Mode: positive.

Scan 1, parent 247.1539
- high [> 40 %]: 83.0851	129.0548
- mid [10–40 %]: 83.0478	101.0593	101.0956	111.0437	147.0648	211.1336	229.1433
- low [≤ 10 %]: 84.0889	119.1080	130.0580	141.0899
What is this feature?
Likely formula C12H22O5 ([M+H]+, ion C12H23O5+). Confidence 0.98. Retention time: 2.9 min.
Possible structures for C12H22O5 [M+H]+ (probability): 6-(6-hydroxyhexoxy)-6-oxohexanoic acid, O=C(O)CCCCC(=O)OCCCCCCO (in silico) 0.06; 6-(3-hydroxyhexoxy)-6-oxohexanoic acid, CCCC(O)CCOC(=O)CCCCC(=O)O 0.06; 6-(4-hydroxyhexoxy)-6-oxohexanoic acid, CCC(O)CCCOC(=O)CCCCC(=O)O 0.04; 6-(2-hydroxyhexoxy)-6-oxohexanoic acid, CCCCC(O)COC(=O)CCCCC(=O)O 0.04; other 0.80
Assigned peaks: 83.0851 C6H11+; 101.0593 C5H9O2+; 101.0956 C6H13O+; 111.0437 C6H7O2+; 129.0548 C6H9O3+; 147.0648 C6H11O4+; 211.1336 C12H19O3+ loss of 2 H2O; 229.1433 C12H21O4+ loss of H2O

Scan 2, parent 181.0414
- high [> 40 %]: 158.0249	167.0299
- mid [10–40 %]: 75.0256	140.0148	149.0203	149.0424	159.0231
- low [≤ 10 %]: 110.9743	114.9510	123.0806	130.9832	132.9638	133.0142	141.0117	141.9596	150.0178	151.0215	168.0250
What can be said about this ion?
Unknown. Retention time: 3.6 min.

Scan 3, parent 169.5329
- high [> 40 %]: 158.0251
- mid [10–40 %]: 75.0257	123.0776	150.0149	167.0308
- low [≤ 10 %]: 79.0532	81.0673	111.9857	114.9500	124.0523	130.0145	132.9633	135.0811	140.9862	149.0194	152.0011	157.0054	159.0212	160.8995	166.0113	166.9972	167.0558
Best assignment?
No annotation. Retention time: 3.6 min.

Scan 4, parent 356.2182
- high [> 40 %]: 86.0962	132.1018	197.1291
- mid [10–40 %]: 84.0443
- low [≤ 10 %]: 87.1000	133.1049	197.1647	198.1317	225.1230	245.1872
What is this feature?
Composition C17H30N3O5+; not identified further. Confidence 1.00. Retention time: 2.8 min.
Assigned peaks: 84.0443 C4H6NO+; 86.0962 C5H12N+; 132.1018 C6H14NO2+; 197.1291 C10H17N2O2+; 197.1647 C11H21N2O+; 225.1230 C11H17N2O3+; 245.1872 C12H25N2O3+

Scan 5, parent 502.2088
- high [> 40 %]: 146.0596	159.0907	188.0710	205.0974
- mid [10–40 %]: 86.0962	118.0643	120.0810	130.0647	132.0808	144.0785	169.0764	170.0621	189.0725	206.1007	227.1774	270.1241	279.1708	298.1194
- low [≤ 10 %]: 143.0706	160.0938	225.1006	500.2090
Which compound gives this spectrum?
Likely formula C27H27N5O5 ([M+H]+, ion C27H28N5O5+). Class: Carboxylic acids and derivatives. Confidence 0.97. Retention time: 3.0 min.
Possible structures for C27H27N5O5 [M+H]+ (probability): O=C1CCC(C(=O)NC(Cc2c[nH]c3ccccc23)C(=O)NC(Cc2c[nH]c3ccccc23)C(=O)O)N1 (in silico) 0.14; other 0.86
Assigned peaks: 86.0962 C5H12N+; 118.0643 C8H8N+; 120.0810 C8H10N+; 130.0647 C9H8N+; 132.0808 C9H10N+; 143.0706 C7H11O3+; 146.0596 C9H8NO+; 169.0764 C11H9N2+; 188.0710 C11H10NO2+; 205.0974 C11H13N2O2+; 270.1241 C15H16N3O2+; 298.1194 C16H16N3O3+

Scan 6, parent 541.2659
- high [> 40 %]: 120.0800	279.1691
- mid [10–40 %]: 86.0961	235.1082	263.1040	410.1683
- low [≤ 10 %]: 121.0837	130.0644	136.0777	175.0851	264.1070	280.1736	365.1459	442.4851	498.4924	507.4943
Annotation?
Likely formula C28H36N4O7 ([M+H]+, ion C28H37N4O7+). Class: Polypeptides. Confidence 0.97. Retention time: 2.9 min.
Assigned peaks: 86.0961 C5H12N+; 120.0800 C8H10N+; 130.0644 C9H8N+; 235.1082 C12H15N2O3+; 263.1040 C13H15N2O4+; 279.1691 C15H23N2O3+; 365.1459 C16H21N4O6+

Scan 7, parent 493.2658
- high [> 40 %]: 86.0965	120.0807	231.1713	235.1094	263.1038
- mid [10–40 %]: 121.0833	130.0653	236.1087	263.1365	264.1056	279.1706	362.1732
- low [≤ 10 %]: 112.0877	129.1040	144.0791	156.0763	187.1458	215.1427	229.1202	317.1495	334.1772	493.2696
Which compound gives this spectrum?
Likely formula C24H36N4O7 ([M+H]+, ion C24H37N4O7+). Class: Polypeptides. Confidence 0.98. Retention time: 2.8 min.
Assigned peaks: 86.0965 C5H12N+; 112.0877 C5H10N3+; 120.0807 C8H10N+; 130.0653 C9H8N+; 156.0763 C6H10N3O2+; 215.1427 C15H19O+; 229.1202 C10H17N2O4+; 231.1713 C11H23N2O3+; 235.1094 C12H15N2O3+; 236.1087 C16H14NO+; 263.1038 C13H15N2O4+; 263.1365 C9H19N4O5+; 279.1706 C15H23N2O3+; 317.1495 C17H21N2O4+; 334.1772 C17H24N3O4+; 493.2696 C24H37N4O7+ (precursor)

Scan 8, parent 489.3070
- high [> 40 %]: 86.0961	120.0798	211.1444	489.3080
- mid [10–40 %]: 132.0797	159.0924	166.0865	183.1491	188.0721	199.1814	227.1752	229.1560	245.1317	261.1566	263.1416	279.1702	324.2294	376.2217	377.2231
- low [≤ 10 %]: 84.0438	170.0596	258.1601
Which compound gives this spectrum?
Likely formula C26H40N4O5 ([M+H]+, ion C26H41N4O5+). Class: Polypeptides. Confidence 0.90. Retention time: 2.9 min.
Assigned peaks: 84.0438 C4H6NO+; 86.0961 C5H12N+; 159.0924 C10H11N2+; 166.0865 C9H12NO2+; 170.0596 C11H8NO+; 183.1491 C10H19N2O+; 188.0721 C11H10NO2+; 199.1814 C11H23N2O+; 211.1444 C11H19N2O2+; 227.1752 C12H23N2O2+; 229.1560 C11H21N2O3+; 245.1317 C19H17+; 258.1601 C15H20N3O+; 261.1566 C10H21N4O4+; 263.1416 C17H17N3+•; 279.1702 C15H23N2O3+; 324.2294 C17H30N3O3+; 376.2217 C20H30N3O4+; 489.3080 C26H41N4O5+ (precursor)

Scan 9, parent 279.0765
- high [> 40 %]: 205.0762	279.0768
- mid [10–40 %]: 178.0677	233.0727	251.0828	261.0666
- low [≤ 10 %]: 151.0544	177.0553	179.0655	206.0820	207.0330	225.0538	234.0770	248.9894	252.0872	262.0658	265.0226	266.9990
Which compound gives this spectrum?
Likely formula C16H10N2O3 ([M+H]+, ion C16H11N2O3+). Confidence 0.92. Retention time: 3.4 min.
Possible structures for C16H10N2O3 [M+H]+ (probability): 1-(furan-3-yl)-9H-pyrido[3,4-b]indole-3-carboxylic acid, O=C(O)c1cc2c([nH]c3ccccc32)c(-c2ccoc2)n1 0.16; Dehydroxymethylflazine, O=C(O)c1cc2c([nH]c3ccccc32)c(-c2ccco2)n1 0.15; other 0.69
Assigned peaks: 151.0544 C12H7+; 205.0762 C14H9N2+ loss of C2H2O3; 225.0538 C14H9O3+ loss of C2H2N2; 233.0727 C15H9N2O+ loss of CH2O2; 251.0828 C15H11N2O2+ loss of CO; 261.0666 C16H9N2O2+ loss of H2O; 279.0768 C16H11N2O3+ (precursor)

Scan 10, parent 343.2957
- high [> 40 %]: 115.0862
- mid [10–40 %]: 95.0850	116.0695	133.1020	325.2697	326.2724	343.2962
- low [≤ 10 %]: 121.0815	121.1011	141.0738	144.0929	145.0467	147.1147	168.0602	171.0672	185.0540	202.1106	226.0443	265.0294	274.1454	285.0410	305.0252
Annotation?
Composition C19H39N2O3+; not identified further. Class: Carboxylic acids and derivatives. Confidence 0.98. Retention time: 3.9 min.
Assigned peaks: 95.0850 C7H11+; 115.0862 C5H11N2O+; 121.1011 C9H13+; 133.1020 C10H13+; 343.2962 C19H39N2O3+ (precursor)

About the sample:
Organism or sample type: Eggerthella lenta
MS platform: maXis
Study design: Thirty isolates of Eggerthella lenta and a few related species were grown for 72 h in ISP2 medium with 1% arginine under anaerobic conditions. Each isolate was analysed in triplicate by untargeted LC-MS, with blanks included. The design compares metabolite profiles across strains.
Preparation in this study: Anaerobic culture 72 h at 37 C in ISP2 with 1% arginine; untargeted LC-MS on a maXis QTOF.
Time: 72 h
Setting: anaerobic, 37 C
Medium: ISP2 with 1% arginine
Strain: 1356FAA
Method: maXis
Title: UCSF E lenta cultures of 30 isolates
